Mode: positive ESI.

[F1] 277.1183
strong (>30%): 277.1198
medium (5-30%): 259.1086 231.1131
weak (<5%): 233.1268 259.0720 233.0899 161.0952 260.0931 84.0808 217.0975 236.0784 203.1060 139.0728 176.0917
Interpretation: Fragments: 259.1086 C14H15N2O3+, 231.1131 C13H15N2O2+, 161.0952 C11H13O+. Composition C14H17N2O4+; not identified further. (p = 0.96). RT 116 s.

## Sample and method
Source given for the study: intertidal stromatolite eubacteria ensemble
Mass spectrometer: Q Exactive
Material: pool water (dissolved organic matter)
Site: S7
Setting: stromatolite barrage pool
Extract: methanol (100%)
Method: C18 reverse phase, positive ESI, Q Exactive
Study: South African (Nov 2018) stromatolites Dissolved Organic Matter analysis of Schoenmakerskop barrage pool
